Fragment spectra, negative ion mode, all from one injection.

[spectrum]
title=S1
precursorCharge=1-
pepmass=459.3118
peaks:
459.311 = 999 [precursor]
444.288 = 29 [C27H40O5-•]
431.317 = 45 [C27H43O4- loss of CO]
218.095 = 90 [C13H14O3-•]
217.087 = 38 [C13H13O3-]
203.071 = 103 [C12H11O3-]
202.063 = 23 [C12H10O3-•]
189.056 = 17 [C11H9O3-]
178.063 = 30 [C10H10O3-•]
177.056 = 34 [C10H9O3-]
165.056 = 82 [C9H9O3-]
164.048 = 32 [C9H8O3-•]
152.048 = 179 [C8H8O3-•]
151.040 = 23 [C8H7O3-]
137.061 = 17 [C8H9O2-]
136.053 = 24 [C8H8O2-•]
135.045 = 18 [C8H7O2-]
61.988 = 20
Interpretation: Composition C28H43O5-; not identified further. Energy setting: 27.5.

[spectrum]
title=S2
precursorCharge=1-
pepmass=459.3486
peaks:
459.348 = 999 [precursor]
441.336 = 9
416.362 = 57
415.358 = 324 [C28H47O2- loss of CO2]
345.316 = 28
333.281 = 15 [C22H37O2-]
193.051 = 12
167.071 = 97 [C9H11O3-]
163.076 = 7
149.061 = 14 [C9H9O2-]
135.046 = 7
123.082 = 89 [C8H11O-]
121.066 = 8
107.050 = 9
99.082 = 30 [C6H11O-]
87.045 = 16 [C4H7O2-]
79.019 = 20 [C5H3O-]
55.019 = 8
Interpretation: Likely formula C29H48O4 ([M-H]-, ion C29H47O4-). Energy setting: 27.5.

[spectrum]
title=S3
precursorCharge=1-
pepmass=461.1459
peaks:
461.146 = 306 [precursor]
300.096 = 100
299.093 = 999 [C17H15O5-]
293.088 = 46 [C11H17O9-]
205.051 = 46 [C11H9O4-]
179.035 = 371 [C9H7O4-]
167.108 = 328 [C10H15O2-]
149.046 = 76 [C5H9O5-]
135.045 = 156 [C8H7O2-]
131.035 = 59 [C5H7O4-]
125.024 = 52 [C6H5O3-]
119.050 = 295 [C8H7O-]
111.045 = 48 [C6H7O2-]
93.035 = 51 [C6H5O-]
89.024 = 236 [C3H5O3-]
79.019 = 95 [C5H3O-]
71.014 = 172 [C3H3O2-]
59.014 = 162 [C2H3O2-]
Interpretation: Likely formula C23H26O10 ([M-H]-, ion C23H25O10-). Class: Flavonoids. Energy setting: 27.5.

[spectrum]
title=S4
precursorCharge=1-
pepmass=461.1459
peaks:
341.104 = 11
300.096 = 108
299.093 = 999 [C17H15O5-]
205.051 = 33 [C11H9O4-]
197.045 = 13 [C9H9O5-]
193.051 = 44 [C10H9O4-]
180.039 = 15
179.035 = 307 [C9H7O4-]
151.040 = 17
135.045 = 141 [C8H7O2-]
120.054 = 15
119.050 = 365 [C8H7O-]
111.045 = 34 [C6H7O2-]
93.035 = 49 [C6H5O-]
91.055 = 22 [C7H7-]
79.019 = 98
59.014 = 11 [C2H3O2-]
Interpretation: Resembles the [M-H]- spectrum of naringenin-7-O-glucoside (O=C1CC(c2ccc(O)cc2)Oc2cc(OC3OC(CO)C(O)C(O)C3O)cc(O)c21, m/z 433.1140); the precursor differs by +C2H4. So [M-H]- of C23H26O10. The formula is firmer than the structure. Energy setting: 27.5.

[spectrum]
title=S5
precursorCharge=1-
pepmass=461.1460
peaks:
329.103 = 186 [C18H17O6-]
311.093 = 471 [C18H15O5-]
302.112 = 80
301.108 = 630 [C17H17O5-]
296.069 = 291 [C17H12O5-•]
286.085 = 80
221.046 = 219 [C11H9O5-]
207.030 = 999 [C10H7O5-]
193.051 = 91 [C10H9O4-]
180.043 = 90
179.035 = 322 [C9H7O4-]
139.040 = 184 [C7H7O3-]
135.045 = 177 [C8H7O2-]
125.025 = 61 [C6H5O3-]
89.025 = 80 [C3H5O3-]
71.014 = 87 [C3H3O2-]
61.988 = 106
59.014 = 128 [C2H3O2-]
Interpretation: Ion formula probably C23H25O10-. Energy setting: 27.5.

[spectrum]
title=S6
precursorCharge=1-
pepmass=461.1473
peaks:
315.014 = 55
308.086 = 70
307.082 = 709 [C15H15O7-]
299.991 = 59
299.056 = 120 [C16H11O6-]
298.048 = 58
169.014 = 45 [C7H5O5-]
163.040 = 146 [C9H7O3-]
153.056 = 737 [C8H9O3-]
146.033 = 57
145.030 = 999 [C9H5O2-]
125.025 = 36
124.048 = 32
123.045 = 813 [C7H7O2-]
119.050 = 131 [C8H7O-]
117.035 = 222 [C8H5O-]
71.014 = 41 [C3H3O2-]
59.014 = 63 [C2H3O2-]
Interpretation: Composition C23H25O10-; not identified further. Class: Cinnamic acids and derivatives. Energy setting: 27.5.

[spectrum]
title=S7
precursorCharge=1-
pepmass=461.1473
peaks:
315.014 = 55
308.086 = 70
307.082 = 709 [C15H15O7-]
299.991 = 59
299.056 = 120 [C16H11O6-]
298.048 = 58
169.014 = 45 [C7H5O5-]
163.040 = 146 [C9H7O3-]
153.056 = 737 [C8H9O3-]
146.033 = 57
145.030 = 999 [C9H5O2-]
125.025 = 36
124.048 = 32
123.045 = 813 [C7H7O2-]
119.050 = 131 [C8H7O-]
117.035 = 222 [C8H5O-]
71.014 = 41 [C3H3O2-]
59.014 = 63 [C2H3O2-]
Interpretation: Composition C23H25O10-; not identified further. Class: Cinnamic acids and derivatives. Energy setting: 27.5.

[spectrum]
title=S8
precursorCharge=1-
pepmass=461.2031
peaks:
401.181 = 189
309.118 = 96
191.108 = 39
179.056 = 234 [C6H11O6-]
169.014 = 38
161.046 = 84 [C6H9O5-]
143.035 = 50 [C6H7O4-]
139.077 = 56 [C8H11O2-]
131.035 = 35
125.024 = 37
119.035 = 279 [C4H7O4-]
113.025 = 177 [C5H5O3-]
101.024 = 224 [C4H5O3-]
95.014 = 36
89.024 = 567 [C3H5O3-]
85.030 = 66 [C4H5O2-]
71.014 = 349 [C3H3O2-]
59.014 = 999 [C2H3O2-]
Interpretation: Composition C21H33O11-; not identified further. Energy setting: 27.5.

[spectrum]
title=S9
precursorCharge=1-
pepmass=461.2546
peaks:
461.255 = 999 [precursor]
319.191 = 43
275.202 = 29 [C18H27O2-]
264.137 = 22
263.130 = 43 [C15H19O4-]
249.113 = 23 [C14H17O4-]
221.081 = 21 [C12H13O4-]
207.066 = 61 [C11H11O4-]
194.058 = 52
180.043 = 128 [C9H8O4-•]
179.035 = 51 [C9H7O4-]
153.056 = 521 [C8H9O3-]
152.048 = 21
111.045 = 44 [C6H7O2-]
109.066 = 55 [C7H9O-]
97.030 = 49 [C5H5O2-]
85.066 = 61 [C5H9O-]
69.035 = 29 [C4H5O-]
Interpretation: Likely formula C26H38O7 ([M-H]-, ion C26H37O7-). Energy setting: 27.5.

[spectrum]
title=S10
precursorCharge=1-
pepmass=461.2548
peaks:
461.255 = 999 [precursor]
331.192 = 27
275.202 = 22
195.066 = 21
194.058 = 25
180.043 = 34
179.035 = 30
154.059 = 36
153.056 = 781 [C8H9O3-]
135.045 = 25
111.045 = 78 [C6H7O2-]
109.066 = 111 [C7H9O-]
97.029 = 41 [C5H5O2-]
95.050 = 30
85.066 = 86 [C5H9O-]
79.019 = 34 [C5H3O-]
70.087 = 22
57.034 = 22
Interpretation: Likely formula C26H38O7 ([M-H]-, ion C26H37O7-). Energy setting: 27.5.

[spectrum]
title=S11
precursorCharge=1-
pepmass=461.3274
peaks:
461.327 = 394 [precursor]
374.240 = 12
373.239 = 66 [C23H33O4- loss of C5H12O]
166.059 = 47
165.056 = 999 [C9H9O3-]
152.048 = 13
137.061 = 204 [C8H9O2-]
123.045 = 10
85.030 = 14
Interpretation: Likely formula C28H46O5 ([M-H]-, ion C28H45O5-). Class: Prenol lipids. Energy setting: 27.5.
Candidates for C28H46O5 [M-H]-, with the chance of each: Cc1c(C)c2c(c(O)c1O)CCC(C)(CCCC(C)CCCC(C)CCCC(C)C(=O)O)O2 (in silico) (0.08) | Cc1c(O)c(O)c(C)c2c1CCC(C)(CCCC(C)CCCC(C)CCCC(C)C(=O)O)O2 (in silico) (0.03) | none of these (0.89)

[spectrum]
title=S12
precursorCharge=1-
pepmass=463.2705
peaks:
463.270 = 999 [precursor]
446.263 = 32
445.260 = 214 [C26H37O6- loss of H2O]
407.245 = 59 [C23H35O6- loss of C3H4O]
403.249 = 60 [C24H35O5- loss of C2H4O2]
300.999 = 35
299.991 = 33
178.027 = 31 [C9H6O4-•]
151.040 = 80 [C8H7O3-]
127.040 = 85 [C6H7O3-]
125.061 = 36 [C7H9O2-]
123.045 = 53 [C7H7O2-]
111.045 = 43 [C6H7O2-]
109.030 = 82 [C6H5O2-]
99.045 = 38 [C5H7O2-]
87.045 = 40 [C4H7O2-]
85.030 = 38 [C4H5O2-]
71.050 = 61 [C4H7O-]
Interpretation: Composition C26H39O7-; not identified further. Energy setting: 27.5.

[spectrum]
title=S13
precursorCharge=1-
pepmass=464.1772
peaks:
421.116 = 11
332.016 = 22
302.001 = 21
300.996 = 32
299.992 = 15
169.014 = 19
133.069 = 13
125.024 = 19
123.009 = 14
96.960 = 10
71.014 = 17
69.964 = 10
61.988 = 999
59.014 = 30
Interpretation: Formula only (level 4): ion C19H30NO12-; adduct uncertain. Energy setting: 27.5.

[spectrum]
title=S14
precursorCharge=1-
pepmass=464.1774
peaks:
421.115 = 16
405.215 = 12
313.059 = 26
303.051 = 33
302.001 = 24
300.996 = 37
299.993 = 12
285.041 = 36
169.014 = 29
125.024 = 52 [C6H5O3-]
119.035 = 16
113.025 = 13
101.024 = 19
96.960 = 20
89.024 = 34
71.014 = 32
61.988 = 999
59.014 = 238 [C2H3O2-]
Interpretation: The ion is best explained as C19H30NO12-. Energy setting: 27.5.

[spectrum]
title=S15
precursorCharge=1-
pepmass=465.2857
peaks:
465.285 = 95 [precursor]
447.274 = 17
402.238 = 11
295.264 = 10
167.035 = 19
149.024 = 13
126.028 = 36
125.025 = 999 [C6H5O3-]
123.045 = 14
83.014 = 75 [C4H3O2-]
81.035 = 21
61.988 = 26
57.035 = 85 [C3H5O-]
Interpretation: Likely formula C26H42O7 ([M-H]-, ion C26H41O7-). Energy setting: 27.5.

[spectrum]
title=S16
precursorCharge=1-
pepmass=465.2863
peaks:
448.280 = 90
447.275 = 292 [C26H39O6- loss of H2O]
406.268 = 146
405.265 = 999 [C24H37O5- loss of C2H4O2]
403.287 = 400 [C25H39O4- loss of CH2O3]
365.271 = 175 [C22H37O4-]
289.180 = 212
247.170 = 464 [C16H23O2-]
219.175 = 104 [C15H23O-]
167.035 = 118 [C8H7O4-]
151.004 = 98
139.040 = 101 [C7H7O3-]
125.024 = 376 [C6H5O3-]
123.045 = 404 [C7H7O2-]
85.030 = 731 [C4H5O2-]
81.035 = 90 [C5H5O-]
61.988 = 183
57.035 = 87 [C3H5O-]
Interpretation: Composition C26H41O7-; not identified further. Energy setting: 27.5.

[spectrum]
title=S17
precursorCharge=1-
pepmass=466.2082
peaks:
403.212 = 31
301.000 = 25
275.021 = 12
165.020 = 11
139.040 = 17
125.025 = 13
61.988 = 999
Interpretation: Composition C23H32NO9-; not identified further. Class: Steroids and steroid derivatives. Energy setting: 27.5.

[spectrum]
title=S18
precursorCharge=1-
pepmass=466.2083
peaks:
422.999 = 20
404.261 = 19
404.212 = 68
403.213 = 516
301.000 = 58
276.138 = 18
222.089 = 22
193.050 = 28
166.027 = 61
165.020 = 20
140.044 = 52
139.040 = 217 [C7H7O3-]
125.024 = 40 [C6H5O3-]
95.050 = 23
71.050 = 27
70.020 = 51
61.988 = 999
59.014 = 27
Interpretation: Composition C23H32NO9-; not identified further. Class: Steroids and steroid derivatives. Energy setting: 27.5.

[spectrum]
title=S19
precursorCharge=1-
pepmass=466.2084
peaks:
457.024 = 11
404.215 = 81
403.212 = 450
385.203 = 19
329.176 = 12
300.999 = 22
285.188 = 18
275.020 = 15
180.041 = 11
153.055 = 10
139.040 = 160 [C7H7O3-]
125.025 = 13
97.030 = 16
95.050 = 33
71.050 = 19
61.988 = 999
57.035 = 11
Interpretation: Composition C23H32NO9-; not identified further. Class: Steroids and steroid derivatives. Energy setting: 27.5.

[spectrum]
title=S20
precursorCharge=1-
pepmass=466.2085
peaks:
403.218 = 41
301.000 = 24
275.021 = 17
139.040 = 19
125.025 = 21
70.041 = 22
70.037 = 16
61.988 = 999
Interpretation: Composition C23H32NO9-; not identified further. Class: Steroids and steroid derivatives. Energy setting: 27.5.

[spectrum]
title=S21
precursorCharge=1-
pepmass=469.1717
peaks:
469.172 = 325 [precursor]
425.017 = 83
331.119 = 157 [C18H19O6-]
308.122 = 90
307.119 = 793 [C16H19O6-]
219.139 = 114 [C14H19O2-]
179.108 = 201 [C11H15O2-]
177.128 = 90 [C12H17O-]
149.024 = 108 [C8H5O3-]
141.092 = 43 [C8H13O2-]
137.097 = 66 [C9H13O-]
126.028 = 50
125.025 = 999 [C6H5O3-]
81.035 = 84 [C5H5O-]
71.014 = 39
61.988 = 51
59.014 = 56 [C2H3O2-]
57.035 = 96 [C3H5O-]
Interpretation: Likely formula C22H30O11 ([M-H]-, ion C22H29O11-). Energy setting: 27.5.

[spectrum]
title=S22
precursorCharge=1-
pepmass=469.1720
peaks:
469.171 = 999 [precursor]
425.015 = 51
409.209 = 46
211.025 = 30 [C9H7O6-]
169.014 = 238 [C7H5O5-]
168.007 = 43 [C7H4O5-•]
151.004 = 110
140.012 = 29 [C6H4O4-•]
139.004 = 47
125.025 = 173 [C6H5O3-]
123.009 = 120
107.014 = 30
101.025 = 59 [C4H5O3-]
85.030 = 39 [C4H5O2-]
73.030 = 26 [C3H5O2-]
71.014 = 76 [C3H3O2-]
61.988 = 31
59.014 = 73 [C2H3O2-]
Interpretation: Composition C22H29O11-; not identified further. Energy setting: 27.5.

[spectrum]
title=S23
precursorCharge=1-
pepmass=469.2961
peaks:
469.296 = 999 [precursor]
425.306 = 64 [C28H41O3- loss of CO2]
425.234 = 67 [C26H33O5- loss of C3H8]
397.239 = 75 [C25H33O4- loss of C4H8O]
385.273 = 42
369.278 = 48
301.218 = 64 [C20H29O2-]
209.083 = 54 [C11H13O4-]
207.067 = 43 [C11H11O4-]
180.043 = 84 [C9H8O4-•]
179.035 = 37 [C9H7O4-]
165.092 = 76 [C10H13O2-]
152.048 = 58 [C8H8O3-•]
147.082 = 34 [C10H11O-]
123.082 = 127 [C8H11O-]
111.045 = 81 [C6H7O2-]
109.066 = 126 [C7H9O-]
96.960 = 54
Interpretation: Likely formula C29H42O5 ([M-H]-, ion C29H41O5-). Energy setting: 27.5.

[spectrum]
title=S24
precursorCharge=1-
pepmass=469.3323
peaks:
469.332 = 999 [precursor]
425.343 = 26 [C29H45O2- loss of CO2]
424.330 = 90
423.327 = 579 [C29H43O2- loss of CH2O2]
421.309 = 6
409.310 = 22
407.296 = 28 [C28H39O2- loss of C2H6O2]
393.279 = 22
289.217 = 25 [C19H29O2-]
Interpretation: Composition C30H45O4-; not identified further. Class: Prenol lipids. Energy setting: 27.5.

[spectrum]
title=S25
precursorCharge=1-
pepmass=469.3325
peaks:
469.333 = 999 [precursor]
467.317 = 27
449.307 = 15
426.347 = 66
425.343 = 368 [C29H45O2- loss of CO2]
425.016 = 16
423.327 = 17 [C29H43O2- loss of CH2O2]
407.333 = 12
405.316 = 27 [C29H41O- loss of CH2O2 + H2O]
389.286 = 8
367.300 = 19 [C26H39O-]
337.253 = 8
333.171 = 18
319.155 = 19
137.024 = 13
97.066 = 8
61.988 = 13
57.035 = 59 [C3H5O-]
Interpretation: Composition C30H45O4-; not identified further. Energy setting: 27.5.

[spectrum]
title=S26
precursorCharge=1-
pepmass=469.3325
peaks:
469.332 = 999 [precursor]
452.324 = 9
451.323 = 43 [C30H43O3- loss of H2O]
451.263 = 5
425.343 = 16 [C29H45O2- loss of CO2]
425.233 = 6
425.015 = 6
405.316 = 13 [C29H41O- loss of CH2O2 + H2O]
139.040 = 12 [C7H7O3-]
97.066 = 8 [C6H9O-]
Interpretation: Composition C30H45O4-; not identified further. Energy setting: 27.5.

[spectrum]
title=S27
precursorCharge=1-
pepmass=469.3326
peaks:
469.334 = 999 [precursor]
451.323 = 146 [C30H43O3- loss of H2O]
439.322 = 144 [C29H43O3- loss of CH2O]
426.348 = 32
425.344 = 158 [C29H45O2- loss of CO2]
425.016 = 110
409.313 = 29 [C28H41O2- loss of C2H4O2]
408.335 = 75
407.332 = 436 [C29H43O- loss of CH2O3]
406.321 = 48
405.316 = 350 [C29H41O- loss of CH2O2 + H2O]
391.300 = 128
389.285 = 107 [C28H37O- loss of C2H8O3]
299.992 = 26
125.025 = 28 [C6H5O3-]
97.066 = 55 [C6H9O-]
61.988 = 56
60.993 = 93 [CHO3-]
Interpretation: Composition C30H45O4-; not identified further. Class: Prenol lipids. Energy setting: 27.5.

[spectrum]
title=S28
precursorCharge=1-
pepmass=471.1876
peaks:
471.186 = 332 [precursor]
428.201 = 129
427.197 = 999 [C21H31O9- loss of CO2]
265.093 = 437 [C10H17O8-]
221.118 = 58 [C13H17O3-]
203.108 = 49 [C13H15O2-]
179.108 = 181 [C11H15O2-]
161.097 = 74 [C11H13O-]
135.118 = 52 [C10H15-]
113.025 = 44 [C5H5O3-]
103.040 = 540 [C4H7O3-]
101.024 = 70 [C4H5O3-]
89.024 = 87 [C3H5O3-]
85.030 = 267 [C4H5O2-]
71.014 = 152 [C3H3O2-]
61.988 = 52
59.014 = 237 [C2H3O2-]
57.034 = 72 [C3H5O-]
Interpretation: Likely formula C22H32O11 ([M-H]-, ion C22H31O11-). Energy setting: 27.5.

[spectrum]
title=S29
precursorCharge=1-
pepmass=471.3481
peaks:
471.348 = 999 [precursor]
454.340 = 41
453.337 = 290 [C30H45O3- loss of H2O]
452.327 = 14
451.321 = 65
441.337 = 12 [C29H45O3- loss of CH2O]
423.285 = 11
407.332 = 52 [C29H43O- loss of CH2O2 + H2O]
406.318 = 6
405.317 = 22 [C29H41O- loss of CH6O3]
391.303 = 25
389.286 = 8
183.208 = 5
142.053 = 6
138.924 = 5
97.066 = 26 [C6H9O-]
Interpretation: Composition C30H47O4-; not identified further. Class: Prenol lipids. Energy setting: 27.5.

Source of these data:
Organism listed for the study: Syzygium hancei
Mass spectrometer: Q Exactive
Study: Reference metabolome of Syzygium hancei, several tissues, redundant spectra removed
